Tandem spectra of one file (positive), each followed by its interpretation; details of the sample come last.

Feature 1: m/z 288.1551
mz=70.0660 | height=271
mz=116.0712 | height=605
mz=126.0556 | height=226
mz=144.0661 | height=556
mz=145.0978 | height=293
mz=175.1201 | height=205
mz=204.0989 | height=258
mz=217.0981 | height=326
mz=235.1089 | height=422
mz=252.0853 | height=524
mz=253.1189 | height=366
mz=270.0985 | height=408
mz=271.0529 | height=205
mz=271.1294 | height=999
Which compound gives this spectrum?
Tentative composition C12H22N3O5+. Retention 4.4 min.
Peaks:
271.1294 C12H19N2O5+ (loss of NH3)
253.1189 C12H17N2O4+ (loss of H2O + NH3)
235.1089 C12H15N2O3+ (loss of 2 H2O + NH3)
217.0981 C12H13N2O2+ (loss of H9NO3)
204.0989 C7H14N3O4+ (loss of C5H8O)
145.0978 C6H13N2O2+
144.0661 C6H10NO3+
126.0556 C6H8NO2+
116.0712 C5H10NO2+
70.0660 C4H8N+

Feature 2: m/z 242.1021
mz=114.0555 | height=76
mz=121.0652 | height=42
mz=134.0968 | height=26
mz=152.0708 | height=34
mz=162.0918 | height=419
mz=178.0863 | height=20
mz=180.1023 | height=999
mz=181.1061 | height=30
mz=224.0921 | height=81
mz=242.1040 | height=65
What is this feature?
Composition C11H16NO5+; not identified further. Class: Carboxylic acids and derivatives. Retention 4.5 min.
Peaks:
242.1040 C11H16NO5+ (precursor)
224.0921 C11H14NO4+ (loss of H2O)
180.1023 C10H14NO2+ (loss of CH2O3)
162.0918 C10H12NO+ (loss of CH4O4)
121.0652 C8H9O+
114.0555 C5H8NO2+

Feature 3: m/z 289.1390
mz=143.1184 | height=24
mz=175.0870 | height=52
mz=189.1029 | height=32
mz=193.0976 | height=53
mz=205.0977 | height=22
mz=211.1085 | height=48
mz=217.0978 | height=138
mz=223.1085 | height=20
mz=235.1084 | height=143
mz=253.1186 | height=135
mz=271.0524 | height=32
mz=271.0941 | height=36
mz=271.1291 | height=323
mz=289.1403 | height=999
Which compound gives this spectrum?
Ion C12H21N2O6+, likely [M+H]+ of C12H20N2O6; structure open. Class: Diazines. Retention 4.3 min.
Peaks:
289.1403 C12H21N2O6+ (precursor)
271.1291 C12H19N2O5+ (loss of H2O)
253.1186 C12H17N2O4+ (loss of 2 H2O)
235.1084 C12H15N2O3+ (loss of 3 H2O)
223.1085 C11H15N2O3+ (loss of CH6O3)
217.0978 C12H13N2O2+ (loss of H8O4)
211.1085 C10H15N2O3+ (loss of C2H6O3)
205.0977 C11H13N2O2+ (loss of CH8O4)
193.0976 C10H13N2O2+ (loss of C2H8O4)
189.1029 C11H13N2O+
175.0870 C10H11N2O+
143.1184 C7H15N2O+
Structure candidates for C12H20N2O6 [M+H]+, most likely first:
4-[6-(2,3,4-trihydroxybutyl)pyrazin-2-yl]butane-1,2,3-triol, OCC(O)C(O)Cc1cncc(CC(O)C(O)CO)n1: 0.13
1-[5-(3,4-dihydroxybutyl)pyrazin-2-yl]butane-1,2,3,4-tetrol, OCC(O)CCc1cnc(C(O)C(O)C(O)CO)cn1: 0.09
4-[5-(2,3,4-trihydroxybutyl)pyrazin-2-yl]butane-1,2,3-triol, OCC(O)C(O)Cc1cnc(CC(O)C(O)CO)cn1 (in silico): 0.06
1-[5-(4,4-dihydroxybutyl)pyrazin-2-yl]butane-1,2,3,4-tetrol, OCC(O)C(O)C(O)c1cnc(CCCC(O)O)cn1: 0.03
none of these: 0.69

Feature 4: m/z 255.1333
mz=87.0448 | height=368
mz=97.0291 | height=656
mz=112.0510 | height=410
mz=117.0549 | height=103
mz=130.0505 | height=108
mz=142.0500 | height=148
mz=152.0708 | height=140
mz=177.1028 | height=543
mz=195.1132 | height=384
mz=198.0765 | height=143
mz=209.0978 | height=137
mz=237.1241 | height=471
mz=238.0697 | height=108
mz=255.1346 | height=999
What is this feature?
Tentative composition C12H19N2O4+. Another ion of the same compound would help confirm this. Retention 4.2 min.
Peaks:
255.1346 C12H19N2O4+ (precursor)
237.1241 C12H17N2O3+ (loss of H2O)
198.0765 C9H12NO4+ (loss of C3H7N)
195.1132 C10H15N2O2+ (loss of C2H4O2)
177.1028 C10H13N2O+ (loss of C2H6O3)
152.0708 C8H10NO2+
142.0500 C6H8NO3+
130.0505 C5H8NO3+
117.0549 C5H9O3+
97.0291 C5H5O2+
87.0448 C4H7O2+

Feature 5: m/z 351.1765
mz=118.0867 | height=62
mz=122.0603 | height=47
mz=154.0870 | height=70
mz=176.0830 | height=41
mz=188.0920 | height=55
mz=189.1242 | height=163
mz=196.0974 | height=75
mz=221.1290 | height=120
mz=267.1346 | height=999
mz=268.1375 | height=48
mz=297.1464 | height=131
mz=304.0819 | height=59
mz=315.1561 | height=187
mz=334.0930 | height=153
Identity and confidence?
Ion C14H27N2O8+, likely [M+H]+ of C14H26N2O8; structure open. Class: Carboxylic acids and derivatives. Retention 4.6 min.
Peaks:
315.1561 C14H23N2O6+ (loss of 2 H2O)
297.1464 C14H21N2O5+ (loss of 3 H2O)
267.1346 C13H19N2O4+ (loss of CH8O4)
221.1290 C12H17N2O2+
189.1242 C8H17N2O3+
188.0920 C8H14NO4+
154.0870 C8H12NO2+
122.0603 C7H8NO+
118.0867 C5H12NO2+

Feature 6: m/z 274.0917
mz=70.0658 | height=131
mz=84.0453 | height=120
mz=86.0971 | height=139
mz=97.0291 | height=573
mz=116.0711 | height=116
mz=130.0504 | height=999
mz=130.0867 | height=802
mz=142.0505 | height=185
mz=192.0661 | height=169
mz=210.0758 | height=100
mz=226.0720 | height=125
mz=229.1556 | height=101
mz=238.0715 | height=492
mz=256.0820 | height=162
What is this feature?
Composition C11H16NO7+; not identified further. Retention 4.5 min.
Peaks:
256.0820 C11H14NO6+ (loss of H2O)
238.0715 C11H12NO5+ (loss of 2 H2O)
226.0720 C10H12NO5+ (loss of CH4O2)
192.0661 C10H10NO3+ (loss of CH6O4)
142.0505 C6H8NO3+
130.0867 C6H12NO2+
130.0504 C5H8NO3+
116.0711 C5H10NO2+
97.0291 C5H5O2+
86.0971 C5H12N+
84.0453 C4H6NO+
70.0658 C4H8N+
Structure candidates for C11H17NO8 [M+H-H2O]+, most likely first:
N-Fructosyl pyroglutamate, O=C(O)C1CCC(=O)N1CC1(O)OC(CO)C(O)C1O: 0.12
O=C(O)C1CCC(=O)N1CC1(O)OCC(O)C(O)C1O: 0.07
O=C(CN1C(=O)CCC1C(=O)O)C(O)C(O)C(O)CO: 0.04
none of these: 0.77

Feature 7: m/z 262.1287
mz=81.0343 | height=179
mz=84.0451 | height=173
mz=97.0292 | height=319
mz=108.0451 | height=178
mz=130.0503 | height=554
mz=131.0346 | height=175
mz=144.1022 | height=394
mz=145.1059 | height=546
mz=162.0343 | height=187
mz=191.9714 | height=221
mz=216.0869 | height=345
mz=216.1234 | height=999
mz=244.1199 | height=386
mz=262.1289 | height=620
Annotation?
Ion C11H20NO6+, likely [M+H]+ of C11H19NO6; structure open. Class: Carboxylic acids and derivatives. Retention 4.2 min.
Peaks:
262.1289 C11H20NO6+ (precursor)
244.1199 C11H18NO5+ (loss of H2O)
216.1234 C10H18NO4+ (loss of CH2O2)
216.0869 C9H14NO5+ (loss of C2H6O)
144.1022 C7H14NO2+
131.0346 C5H7O4+
130.0503 C5H8NO3+
108.0451 C6H6NO+
97.0292 C5H5O2+
84.0451 C4H6NO+
81.0343 C5H5O+

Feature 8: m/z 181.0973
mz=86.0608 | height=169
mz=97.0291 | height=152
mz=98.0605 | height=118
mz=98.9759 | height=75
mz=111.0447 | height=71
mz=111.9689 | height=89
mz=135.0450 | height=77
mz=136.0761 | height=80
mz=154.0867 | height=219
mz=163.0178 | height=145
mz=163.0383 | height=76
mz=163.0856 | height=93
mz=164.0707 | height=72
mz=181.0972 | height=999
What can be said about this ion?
Composition C9H13N2O2+; not identified further. Retention 4.3 min.
Peaks:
181.0972 C9H13N2O2+ (precursor)
164.0707 C9H10NO2+ (loss of NH3)
154.0867 C8H12NO2+ (loss of HCN)
136.0761 C8H10NO+ (loss of CH3NO)
135.0450 C8H7O2+ (loss of CH6N2)
111.0447 C6H7O2+ (loss of C3H6N2)
98.0605 C5H8NO+ (loss of C4H5NO)
97.0291 C5H5O2+ (loss of C4H8N2)
86.0608 C4H8NO+ (loss of C5H5NO)

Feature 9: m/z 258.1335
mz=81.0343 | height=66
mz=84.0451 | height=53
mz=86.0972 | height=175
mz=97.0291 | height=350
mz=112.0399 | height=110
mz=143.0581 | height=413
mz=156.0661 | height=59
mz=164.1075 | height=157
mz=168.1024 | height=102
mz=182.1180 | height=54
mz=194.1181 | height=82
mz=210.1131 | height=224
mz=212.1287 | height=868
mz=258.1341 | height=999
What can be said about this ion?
Composition C12H20NO5+; not identified further. Class: Carboxylic acids and derivatives. Retention 4.4 min.
Peaks:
258.1341 C12H20NO5+ (precursor)
212.1287 C11H18NO3+ (loss of CH2O2)
210.1131 C11H16NO3+ (loss of CH4O2)
194.1181 C11H16NO2+ (loss of CH2O2 + H2O)
182.1180 C10H16NO2+ (loss of C2H4O3)
168.1024 C9H14NO2+ (loss of C3H6O3)
164.1075 C10H14NO+ (loss of C2H6O4)
156.0661 C7H10NO3+
112.0399 C5H6NO2+
97.0291 C5H5O2+
86.0972 C5H12N+
84.0451 C4H6NO+
81.0343 C5H5O+

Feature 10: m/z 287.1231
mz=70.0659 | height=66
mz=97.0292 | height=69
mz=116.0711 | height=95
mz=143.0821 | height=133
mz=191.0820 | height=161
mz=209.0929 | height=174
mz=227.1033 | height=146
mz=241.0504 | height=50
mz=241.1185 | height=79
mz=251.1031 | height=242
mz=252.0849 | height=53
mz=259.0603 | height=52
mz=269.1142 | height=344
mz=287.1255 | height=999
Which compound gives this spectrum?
Composition C12H19N2O6+; not identified further. Retention 4.5 min.
Peaks:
287.1255 C12H19N2O6+ (precursor)
269.1142 C12H17N2O5+ (loss of H2O)
251.1031 C12H15N2O4+ (loss of 2 H2O)
241.1185 C11H17N2O4+ (loss of CH2O2)
227.1033 C10H15N2O4+ (loss of C2H4O2)
209.0929 C10H13N2O3+ (loss of C2H6O3)
191.0820 C10H11N2O2+ (loss of C2H8O4)
143.0821 C6H11N2O2+
116.0711 C5H10NO2+
97.0292 C5H5O2+
70.0659 C4H8N+

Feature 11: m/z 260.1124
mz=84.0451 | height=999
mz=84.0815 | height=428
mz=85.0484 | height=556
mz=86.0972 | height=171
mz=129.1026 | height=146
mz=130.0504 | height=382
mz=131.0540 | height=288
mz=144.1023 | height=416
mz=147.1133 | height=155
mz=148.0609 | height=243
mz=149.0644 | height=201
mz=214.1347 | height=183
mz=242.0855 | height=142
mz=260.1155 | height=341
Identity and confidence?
Ion C11H18NO6+, likely [M+H]+ of C11H17NO6; structure open. Class: Carboxylic acids and derivatives. Retention 4.2 min.
Peaks:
260.1155 C11H18NO6+ (precursor)
148.0609 C5H10NO4+
144.1023 C7H14NO2+
130.0504 C5H8NO3+
86.0972 C5H12N+
84.0815 C5H10N+
84.0451 C4H6NO+

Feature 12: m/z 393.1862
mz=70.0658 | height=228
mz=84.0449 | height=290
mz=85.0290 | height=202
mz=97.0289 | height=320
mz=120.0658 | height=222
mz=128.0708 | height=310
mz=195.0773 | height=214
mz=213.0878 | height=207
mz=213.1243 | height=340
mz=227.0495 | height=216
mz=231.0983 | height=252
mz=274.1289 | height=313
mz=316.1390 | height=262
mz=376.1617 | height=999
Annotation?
Composition C16H29N2O9+; not identified further. Retention 4.3 min.
Peaks:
376.1617 C16H26NO9+ (loss of NH3)
274.1289 C12H20NO6+
231.0983 C9H15N2O5+
213.1243 C10H17N2O3+
213.0878 C9H13N2O4+
195.0773 C9H11N2O3+
128.0708 C6H10NO2+
120.0658 C4H10NO3+
97.0289 C5H5O2+
85.0290 C4H5O2+
84.0449 C4H6NO+
70.0658 C4H8N+

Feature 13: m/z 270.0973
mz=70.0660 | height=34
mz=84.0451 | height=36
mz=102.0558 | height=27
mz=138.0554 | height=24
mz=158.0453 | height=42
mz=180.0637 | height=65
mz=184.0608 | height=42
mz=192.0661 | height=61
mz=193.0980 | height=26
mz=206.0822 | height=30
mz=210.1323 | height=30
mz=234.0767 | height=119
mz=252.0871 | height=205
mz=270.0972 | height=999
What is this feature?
Composition C12H16NO6+; not identified further. Retention 4.6 min.
Peaks:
270.0972 C12H16NO6+ (precursor)
252.0871 C12H14NO5+ (loss of H2O)
234.0767 C12H12NO4+ (loss of 2 H2O)
206.0822 C11H12NO3+ (loss of CH2O2 + H2O)
192.0661 C10H10NO3+ (loss of C2H6O3)
184.0608 C8H10NO4+ (loss of C4H6O2)
158.0453 C6H8NO4+
138.0554 C7H8NO2+
102.0558 C4H8NO2+
84.0451 C4H6NO+
70.0660 C4H8N+

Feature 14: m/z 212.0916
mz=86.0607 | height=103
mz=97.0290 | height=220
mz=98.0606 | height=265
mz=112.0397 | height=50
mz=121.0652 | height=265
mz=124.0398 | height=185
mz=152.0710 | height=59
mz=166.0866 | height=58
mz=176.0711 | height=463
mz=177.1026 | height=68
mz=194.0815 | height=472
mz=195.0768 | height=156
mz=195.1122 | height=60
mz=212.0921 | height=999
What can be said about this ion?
Composition C10H14NO4+; not identified further. Retention 4.2 min.
Peaks:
212.0921 C10H14NO4+ (precursor)
194.0815 C10H12NO3+ (loss of H2O)
176.0711 C10H10NO2+ (loss of 2 H2O)
166.0866 C9H12NO2+ (loss of CH2O2)
152.0710 C8H10NO2+ (loss of C2H4O2)
124.0398 C6H6NO2+ (loss of C4H8O2)
121.0652 C8H9O+ (loss of C2H5NO3)
112.0397 C5H6NO2+
98.0606 C5H8NO+
97.0290 C5H5O2+
86.0607 C4H8NO+

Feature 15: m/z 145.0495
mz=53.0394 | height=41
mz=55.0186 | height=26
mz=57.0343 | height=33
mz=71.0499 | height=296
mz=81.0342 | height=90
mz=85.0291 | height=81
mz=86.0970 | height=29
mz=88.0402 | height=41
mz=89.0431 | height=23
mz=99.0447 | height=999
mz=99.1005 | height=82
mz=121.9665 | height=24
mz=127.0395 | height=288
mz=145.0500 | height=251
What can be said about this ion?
Composition C6H9O4+; not identified further. Retention 4.7 min.
Peaks:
145.0500 C6H9O4+ (precursor)
127.0395 C6H7O3+ (loss of H2O)
99.0447 C5H7O2+ (loss of CH2O2)
85.0291 C4H5O2+ (loss of C2H4O2)
81.0342 C5H5O+ (loss of CH2O2 + H2O)
71.0499 C4H7O+ (loss of C2H2O3)
53.0394 C4H5+ (loss of C2H4O4)

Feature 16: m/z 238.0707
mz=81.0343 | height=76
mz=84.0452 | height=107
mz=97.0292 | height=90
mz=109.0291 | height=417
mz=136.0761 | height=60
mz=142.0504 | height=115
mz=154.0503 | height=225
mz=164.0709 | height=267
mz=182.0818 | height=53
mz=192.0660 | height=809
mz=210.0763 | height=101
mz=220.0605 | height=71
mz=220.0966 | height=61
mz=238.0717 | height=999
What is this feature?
Composition C11H12NO5+; not identified further. Class: Carboxylic acids and derivatives. Retention 4.3 min.
Peaks:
238.0717 C11H12NO5+ (precursor)
220.0605 C11H10NO4+ (loss of H2O)
210.0763 C10H12NO4+ (loss of CO)
192.0660 C10H10NO3+ (loss of CH2O2)
182.0818 C9H12NO3+ (loss of C2O2)
164.0709 C9H10NO2+ (loss of C2H2O3)
154.0503 C7H8NO3+ (loss of C4H4O2)
142.0504 C6H8NO3+ (loss of C5H4O2)
136.0761 C8H10NO+
109.0291 C6H5O2+
97.0292 C5H5O2+
84.0452 C4H6NO+
81.0343 C5H5O+

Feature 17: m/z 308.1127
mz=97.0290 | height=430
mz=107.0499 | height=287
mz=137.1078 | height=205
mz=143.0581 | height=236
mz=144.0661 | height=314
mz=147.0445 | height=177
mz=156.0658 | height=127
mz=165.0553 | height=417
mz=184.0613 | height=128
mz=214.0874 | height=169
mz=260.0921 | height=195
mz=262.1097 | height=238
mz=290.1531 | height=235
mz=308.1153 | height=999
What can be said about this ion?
Composition C15H18NO6+; not identified further. Class: Carboxylic acids and derivatives. May be an in-source fragment. Retention 4.3 min.
Peaks:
308.1153 C15H18NO6+ (precursor)
260.0921 C14H14NO4+ (loss of CH4O2)
214.0874 C13H12NO2+ (loss of C2H6O4)
184.0613 C8H10NO4+
165.0553 C9H9O3+
156.0658 C7H10NO3+
147.0445 C9H7O2+
144.0661 C6H10NO3+
107.0499 C7H7O+
97.0290 C5H5O2+

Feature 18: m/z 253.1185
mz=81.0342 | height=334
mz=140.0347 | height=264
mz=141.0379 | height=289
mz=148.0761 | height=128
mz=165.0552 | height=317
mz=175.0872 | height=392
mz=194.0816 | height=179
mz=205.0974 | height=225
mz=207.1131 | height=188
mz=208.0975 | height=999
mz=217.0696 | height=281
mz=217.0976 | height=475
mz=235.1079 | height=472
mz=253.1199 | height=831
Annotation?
Composition C12H17N2O4+; not identified further. Retention 4.6 min.
Peaks:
253.1199 C12H17N2O4+ (precursor)
235.1079 C12H15N2O3+ (loss of H2O)
217.0976 C12H13N2O2+ (loss of 2 H2O)
208.0975 C11H14NO3+ (loss of CH3NO)
207.1131 C11H15N2O2+ (loss of CH2O2)
205.0974 C11H13N2O2+ (loss of CH4O2)
194.0816 C10H12NO3+ (loss of C2H5NO)
175.0872 C10H11N2O+ (loss of C2H6O3)
165.0552 C9H9O3+ (loss of C3H8N2O)
148.0761 C9H10NO+
140.0347 C6H6NO3+
81.0342 C5H5O+

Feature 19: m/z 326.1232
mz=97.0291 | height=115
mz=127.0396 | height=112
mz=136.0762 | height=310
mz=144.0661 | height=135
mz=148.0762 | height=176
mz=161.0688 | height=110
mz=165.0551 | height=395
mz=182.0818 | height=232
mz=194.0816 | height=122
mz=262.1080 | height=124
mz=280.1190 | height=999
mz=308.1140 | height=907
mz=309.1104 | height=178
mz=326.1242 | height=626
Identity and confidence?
Composition C15H20NO7+; not identified further. Class: Carboxylic acids and derivatives. Retention 4.4 min.
Peaks:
326.1242 C15H20NO7+ (precursor)
308.1140 C15H18NO6+ (loss of H2O)
280.1190 C14H18NO5+ (loss of CH2O2)
262.1080 C14H16NO4+ (loss of CH2O2 + H2O)
194.0816 C10H12NO3+
182.0818 C9H12NO3+
165.0551 C9H9O3+
148.0762 C9H10NO+
144.0661 C6H10NO3+
136.0762 C8H10NO+
127.0396 C6H7O3+
97.0291 C5H5O2+

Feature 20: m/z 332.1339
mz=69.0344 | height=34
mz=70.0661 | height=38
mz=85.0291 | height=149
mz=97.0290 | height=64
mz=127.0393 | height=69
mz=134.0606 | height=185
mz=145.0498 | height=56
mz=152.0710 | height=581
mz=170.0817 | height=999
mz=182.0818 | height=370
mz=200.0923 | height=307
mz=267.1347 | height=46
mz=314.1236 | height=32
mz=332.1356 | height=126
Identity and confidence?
Composition C14H22NO8+; not identified further. Retention 4.5 min.
Peaks:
332.1356 C14H22NO8+ (precursor)
200.0923 C9H14NO4+
182.0818 C9H12NO3+
170.0817 C8H12NO3+
152.0710 C8H10NO2+
145.0498 C6H9O4+
134.0606 C8H8NO+
127.0393 C6H7O3+
97.0290 C5H5O2+
85.0291 C4H5O2+

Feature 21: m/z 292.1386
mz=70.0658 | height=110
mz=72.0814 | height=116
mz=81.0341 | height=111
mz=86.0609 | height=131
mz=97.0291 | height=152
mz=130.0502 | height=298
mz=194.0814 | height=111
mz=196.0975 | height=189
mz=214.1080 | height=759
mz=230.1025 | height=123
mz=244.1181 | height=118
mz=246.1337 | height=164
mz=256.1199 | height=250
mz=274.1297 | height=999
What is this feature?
Ion C12H22NO7+, likely [M+H]+ of C12H21NO7; structure open. Retention 4.2 min.
Peaks:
274.1297 C12H20NO6+ (loss of H2O)
256.1199 C12H18NO5+ (loss of 2 H2O)
246.1337 C11H20NO5+ (loss of CH2O2)
244.1181 C11H18NO5+ (loss of CH4O2)
230.1025 C10H16NO5+ (loss of C2H6O2)
214.1080 C10H16NO4+ (loss of C2H6O3)
196.0975 C10H14NO3+ (loss of C2H8O4)
194.0814 C10H12NO3+ (loss of C2H10O4)
130.0502 C5H8NO3+
97.0291 C5H5O2+
86.0609 C4H8NO+
81.0341 C5H5O+
72.0814 C4H10N+
70.0658 C4H8N+

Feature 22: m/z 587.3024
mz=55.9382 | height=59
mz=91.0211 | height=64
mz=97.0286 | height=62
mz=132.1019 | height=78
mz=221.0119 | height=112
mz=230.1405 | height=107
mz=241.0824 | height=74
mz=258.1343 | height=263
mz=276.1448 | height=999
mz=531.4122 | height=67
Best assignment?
Unknown. Retention 4.6 min.

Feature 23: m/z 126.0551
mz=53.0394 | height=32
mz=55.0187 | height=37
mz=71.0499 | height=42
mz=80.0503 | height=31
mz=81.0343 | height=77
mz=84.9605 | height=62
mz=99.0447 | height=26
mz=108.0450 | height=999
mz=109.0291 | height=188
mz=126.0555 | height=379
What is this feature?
Composition C6H8NO2+; not identified further. Retention 4.2 min.
Peaks:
126.0555 C6H8NO2+ (precursor)
109.0291 C6H5O2+ (loss of NH3)
108.0450 C6H6NO+ (loss of H2O)
81.0343 C5H5O+ (loss of CH3NO)
71.0499 C4H7O+ (loss of C2HNO)

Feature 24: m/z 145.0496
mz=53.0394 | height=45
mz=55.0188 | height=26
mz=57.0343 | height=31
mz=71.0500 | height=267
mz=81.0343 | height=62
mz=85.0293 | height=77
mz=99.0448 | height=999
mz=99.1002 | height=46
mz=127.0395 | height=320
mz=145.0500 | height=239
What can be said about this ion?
Composition C6H9O4+; not identified further. Retention 4.3 min.
Peaks:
145.0500 C6H9O4+ (precursor)
127.0395 C6H7O3+ (loss of H2O)
99.0448 C5H7O2+ (loss of CH2O2)
85.0293 C4H5O2+ (loss of C2H4O2)
81.0343 C5H5O+ (loss of CH2O2 + H2O)
71.0500 C4H7O+ (loss of C2H2O3)
53.0394 C4H5+ (loss of C2H4O4)

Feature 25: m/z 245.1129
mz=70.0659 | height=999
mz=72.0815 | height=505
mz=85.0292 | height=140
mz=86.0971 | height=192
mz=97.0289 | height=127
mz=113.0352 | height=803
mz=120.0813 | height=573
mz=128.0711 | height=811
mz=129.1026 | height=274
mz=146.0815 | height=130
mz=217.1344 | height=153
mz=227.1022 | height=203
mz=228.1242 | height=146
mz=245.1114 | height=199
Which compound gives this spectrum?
Ion C10H17N2O5+, likely [M+H]+ of C10H16N2O5; structure open. Retention 4.4 min.
Peaks:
245.1114 C10H17N2O5+ (precursor)
146.0815 C6H12NO3+ (loss of C4H5NO2)
129.1026 C6H13N2O+
128.0711 C6H10NO2+
120.0813 C8H10N+
113.0352 C4H5N2O2+
97.0289 C5H5O2+
86.0971 C5H12N+
85.0292 C4H5O2+
72.0815 C4H10N+
70.0659 C4H8N+

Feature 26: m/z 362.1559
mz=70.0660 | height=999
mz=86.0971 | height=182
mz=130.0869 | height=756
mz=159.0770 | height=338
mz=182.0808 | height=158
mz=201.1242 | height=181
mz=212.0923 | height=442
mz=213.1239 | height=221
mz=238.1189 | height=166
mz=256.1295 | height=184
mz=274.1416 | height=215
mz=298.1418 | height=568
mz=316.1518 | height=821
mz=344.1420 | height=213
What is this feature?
Tentative composition C14H24N3O8+. Retention 4.3 min.
Peaks:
316.1518 C13H22N3O6+ (loss of CH2O2)
298.1418 C13H20N3O5+ (loss of CH2O2 + H2O)
274.1416 C11H20N3O5+ (loss of C3H4O3)
256.1295 C11H18N3O4+
238.1189 C11H16N3O3+
213.1239 C10H17N2O3+
212.0923 C10H14NO4+
201.1242 C9H17N2O3+
159.0770 C6H11N2O3+
130.0869 C6H12NO2+
86.0971 C5H12N+
70.0660 C4H8N+

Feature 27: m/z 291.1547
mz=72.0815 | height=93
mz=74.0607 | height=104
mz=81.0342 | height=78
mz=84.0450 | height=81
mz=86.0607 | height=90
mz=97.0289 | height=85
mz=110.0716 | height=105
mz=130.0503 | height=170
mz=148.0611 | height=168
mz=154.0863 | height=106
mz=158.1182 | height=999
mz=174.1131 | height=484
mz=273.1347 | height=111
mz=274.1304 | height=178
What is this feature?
Ion C12H23N2O6+, likely [M+H]+ of C12H22N2O6; structure open. Class: Carboxylic acids and derivatives. Retention 4.4 min.
Peaks:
274.1304 C12H20NO6+ (loss of NH3)
174.1131 C8H16NO3+
158.1182 C8H16NO2+
154.0863 C8H12NO2+
148.0611 C5H10NO4+
130.0503 C5H8NO3+
97.0289 C5H5O2+
86.0607 C4H8NO+
84.0450 C4H6NO+
81.0342 C5H5O+
74.0607 C3H8NO+
72.0815 C4H10N+

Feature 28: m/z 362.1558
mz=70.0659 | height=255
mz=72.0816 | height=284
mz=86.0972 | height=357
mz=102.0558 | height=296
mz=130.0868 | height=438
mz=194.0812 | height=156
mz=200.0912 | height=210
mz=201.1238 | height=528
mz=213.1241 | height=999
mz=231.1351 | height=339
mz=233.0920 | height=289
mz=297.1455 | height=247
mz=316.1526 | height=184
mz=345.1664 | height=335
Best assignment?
Ion C14H24N3O8+, likely [M+H]+ of C14H23N3O8; structure open. Retention 4.7 min.
Peaks:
316.1526 C13H22N3O6+ (loss of CH2O2)
231.1351 C10H19N2O4+
213.1241 C10H17N2O3+
201.1238 C9H17N2O3+
194.0812 C10H12NO3+
130.0868 C6H12NO2+
102.0558 C4H8NO2+
86.0972 C5H12N+
72.0816 C4H10N+
70.0659 C4H8N+

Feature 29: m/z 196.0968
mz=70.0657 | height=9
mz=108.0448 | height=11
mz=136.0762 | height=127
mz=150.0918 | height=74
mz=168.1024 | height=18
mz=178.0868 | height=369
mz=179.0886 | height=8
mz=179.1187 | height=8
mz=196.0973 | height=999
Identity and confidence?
Composition C10H14NO3+; not identified further. Retention 4.3 min.
Peaks:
196.0973 C10H14NO3+ (precursor)
178.0868 C10H12NO2+ (loss of H2O)
168.1024 C9H14NO2+ (loss of CO)
150.0918 C9H12NO+ (loss of CH2O2)
136.0762 C8H10NO+ (loss of C2H4O2)

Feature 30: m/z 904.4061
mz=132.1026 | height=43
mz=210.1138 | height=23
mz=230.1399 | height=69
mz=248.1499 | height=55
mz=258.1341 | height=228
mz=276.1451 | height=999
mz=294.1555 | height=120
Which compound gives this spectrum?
No annotation. Retention 4.6 min.

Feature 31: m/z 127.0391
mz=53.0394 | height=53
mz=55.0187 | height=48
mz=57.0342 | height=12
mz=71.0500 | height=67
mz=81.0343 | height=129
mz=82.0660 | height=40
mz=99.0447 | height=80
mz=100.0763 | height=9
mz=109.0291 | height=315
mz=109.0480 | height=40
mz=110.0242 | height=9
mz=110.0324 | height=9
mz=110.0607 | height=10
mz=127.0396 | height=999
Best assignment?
Composition C6H7O3+; not identified further. May be an in-source fragment. Retention 4.3 min.
Peaks:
127.0396 C6H7O3+ (precursor)
109.0291 C6H5O2+ (loss of H2O)
99.0447 C5H7O2+ (loss of CO)
81.0343 C5H5O+ (loss of CH2O2)
71.0500 C4H7O+ (loss of C2O2)
55.0187 C3H3O+ (loss of C3H4O2)
53.0394 C4H5+ (loss of C2H2O3)

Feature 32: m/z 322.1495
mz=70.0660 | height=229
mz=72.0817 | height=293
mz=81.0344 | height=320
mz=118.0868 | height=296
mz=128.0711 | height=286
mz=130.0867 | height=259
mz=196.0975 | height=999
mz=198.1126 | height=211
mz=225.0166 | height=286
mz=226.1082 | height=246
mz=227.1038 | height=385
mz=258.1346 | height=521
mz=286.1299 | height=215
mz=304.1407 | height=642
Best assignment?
Not annotated. Retention 4.5 min.

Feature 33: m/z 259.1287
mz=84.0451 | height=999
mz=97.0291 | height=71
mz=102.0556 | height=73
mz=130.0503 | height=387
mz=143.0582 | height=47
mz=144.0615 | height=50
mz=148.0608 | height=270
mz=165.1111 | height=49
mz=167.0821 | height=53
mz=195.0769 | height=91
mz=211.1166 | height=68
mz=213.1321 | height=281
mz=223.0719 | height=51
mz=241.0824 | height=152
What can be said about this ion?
Ion C11H19N2O5+, likely [M+H]+ of C11H18N2O5; structure open. Class: Carboxylic acids and derivatives. Retention 4.3 min.
Peaks:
195.0769 C9H11N2O3+ (loss of C2H8O2)
167.0821 C8H11N2O2+ (loss of C3H8O3)
148.0608 C5H10NO4+
130.0503 C5H8NO3+
102.0556 C4H8NO2+
97.0291 C5H5O2+
84.0451 C4H6NO+

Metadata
Source given for the study: cereal vinegar sediment (food)
Acquired on: Q Exactive HF-X
Preparation in this study: 100 mg sediment extracted with 80% methanol containing 2-chlorophenylalanine, bead grinding, ultrasonication, centrifugation, 0.22 um filtration. Vanquish UHPLC, HSS T3 column, Q Exactive HF-X, positive mode, DDA HCD.
Study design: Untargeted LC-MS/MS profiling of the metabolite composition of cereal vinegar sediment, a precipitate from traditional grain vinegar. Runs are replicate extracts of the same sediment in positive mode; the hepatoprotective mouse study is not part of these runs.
Material: cereal vinegar sediment
Extract: 80% methanol
Method: positive mode, HSS T3, Q Exactive HF-X
Data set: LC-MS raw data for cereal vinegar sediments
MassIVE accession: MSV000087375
